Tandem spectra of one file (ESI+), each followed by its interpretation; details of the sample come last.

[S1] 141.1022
56.0500	55	C3H6N+ (C4H7NO lost)
58.0656	250	C3H8N+ (C4H5NO lost)
59.0609	397	C2H7N2+ (C5H6O lost)
60.0448	63	C2H6NO+ (C5H7N lost)
74.0967	52	C4H12N+ (C3HNO lost)
82.0653	293	C5H8N+ (C2H5NO lost)
83.0493	87	C5H7O+ (C2H6N2 lost)
99.0554	171	C4H7N2O+ (C3H6 lost)
99.0918	999	C5H11N2+ (C2H2O lost)
100.0758	124	C5H10NO+ (C2H3N lost)
101.0710	99	C4H9N2O+ (C3H4 lost)
116.9721	176
118.9676	111
141.1024	494	C7H13N2O+ (precursor)
Best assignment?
Ion C7H13N2O+, likely [M+H]+ of C7H12N2O; structure open. RT 484 s.

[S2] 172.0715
59.0608	111	C2H7N2+ (C4H3NO3 lost)
72.0448	107	C3H6NO+ (C3H4N2O2 lost)
85.0761	76	C4H9N2+ (C2HNO3 lost)
89.0710	87	C3H9N2O+ (C3HNO2 lost)
100.1121	39
113.0346	34
113.0713	61	C5H9N2O+ (CHNO2 lost)
130.0612	999	C4H8N3O2+ (C2H2O lost)
131.0817	97
172.0724	32	C6H10N3O3+ (precursor)
Which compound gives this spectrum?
Ion C6H10N3O3+, likely [M+H]+ of C6H9N3O3; structure open. RT 489 s.
Candidates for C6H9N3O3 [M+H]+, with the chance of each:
  CC(=O)NC1CNC(=O)NC1=O (in silico): 9%
  N-(4-methyl-2,5-dioxoimidazolidin-4-yl)acetamide, CC(=O)NC1(C)NC(=O)NC1=O: 8%
  N-[(2,5-dioxoimidazolidin-4-yl)methyl]acetamide, CC(=O)NCC1NC(=O)NC1=O: 7%
  N-(3-methyl-2,5-dioxoimidazolidin-4-yl)acetamide, CC(=O)NC1C(=O)NC(=O)N1C: 5%
  not listed: 71%

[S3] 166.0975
59.0608	28
83.0605	129	C4H7N2+ (C4H5NO lost)
84.0446	64	C4H6NO+ (C4H6N2 lost)
107.0602	22
124.0870	999	C6H10N3+ (C2H2O lost)
125.0711	107	C6H9N2O+ (C2H3N lost)
125.0823	130
125.0906	30
148.0869	127	C8H10N3+ (H2O lost)
149.0710	24
166.0975	465	C8H12N3O+ (precursor)
What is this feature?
Ion C8H12N3O+, likely [M+H]+ of C8H11N3O; structure open. RT 486 s.
Candidates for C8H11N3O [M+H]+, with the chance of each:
  N-(2,5-dimethylpyrimidin-4-yl)acetamide, CC(=O)Nc1nc(C)ncc1C (in silico): 9%
  CC(=O)Nc1cnc(C)nc1C (in silico): 4%
  CC(=O)Nc1nc(C)cnc1C (in silico): 4%
  not listed: 83%

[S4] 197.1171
73.0286	121
74.9311	108
93.0699	108	C7H9+ (C4H8O3 lost)
95.0491	290	C6H7O+ (C5H10O2 lost)
107.0857	163	C8H11+ (C3H6O3 lost)
126.9555	127
133.1010	276	C10H13+ (CH2O2 + H2O lost)
135.1167	515	C10H15+ (CH2O3 lost)
137.0958	99	C9H13O+ (C2H4O2 lost)
149.9618	130
150.9615	103
161.0959	338	C11H13O+ (2 H2O lost)
179.1069	999	C11H15O2+ (H2O lost)
197.1167	661	C11H17O3+ (precursor)
What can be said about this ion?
C11H16O3, [M+H]+: Loliolide or an isomer (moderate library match). CC1(C)CC(O)CC2(C)OC(=O)C=C12. RT 540 s.

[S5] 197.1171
73.0289	280	C3H5O2+ (C8H12O lost)
95.0493	296	C6H7O+ (C5H10O2 lost)
107.0856	373	C8H11+ (C3H6O3 lost)
113.9640	142
126.9558	140
127.9798	210
133.1016	519	C10H13+ (CH2O2 + H2O lost)
135.1168	658	C10H15+ (CH2O3 lost)
141.0550	264	C7H9O3+ (C4H8 lost)
145.9902	117
149.9626	184
161.0964	254	C11H13O+ (2 H2O lost)
179.1067	999	C11H15O2+ (H2O lost)
197.1167	992	C11H17O3+ (precursor)
Which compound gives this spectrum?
Ion C11H17O3+, likely [M+H]+ of C11H16O3; structure open. RT 530 s.
Candidates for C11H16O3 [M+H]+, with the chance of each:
  Loliolide, CC1(C)CC(O)CC2(C)OC(=O)C=C12: 35%
  CC12CCC(O)C(C)(C)C1=CC(=O)O2 (in silico): 3%
  not listed: 62%

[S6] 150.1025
82.9450	33
83.0605	31	C4H7N2+ (C4H5N lost)
100.0244	63
108.0809	33	C7H10N+ (CH2N2 lost)
109.0761	251	C6H9N2+ (C2H3N lost)
110.0601	179
110.0719	36	C5H8N3+ (C3H4 lost)
110.0840	155
110.0959	52	C7H12N+ (CN2 lost)
123.0917	41	C7H11N2+ (HCN lost)
128.0193	119
133.0761	445	C8H9N2+ (NH3 lost)
134.0713	77	C7H8N3+ (CH4 lost)
150.1024	999	C8H12N3+ (precursor)
Best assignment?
Ion formula C8H12N3+; adduct and structure open. RT 491 s.

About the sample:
Source given for the study: environmental samples
Mass spectrometer: Q Exactive
Preparation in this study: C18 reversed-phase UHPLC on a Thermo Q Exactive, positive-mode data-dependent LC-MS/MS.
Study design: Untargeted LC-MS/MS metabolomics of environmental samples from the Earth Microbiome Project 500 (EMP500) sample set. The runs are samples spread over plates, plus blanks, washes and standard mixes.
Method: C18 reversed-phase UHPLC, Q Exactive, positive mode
Title: EMP 500 Metabolomics
Keywords: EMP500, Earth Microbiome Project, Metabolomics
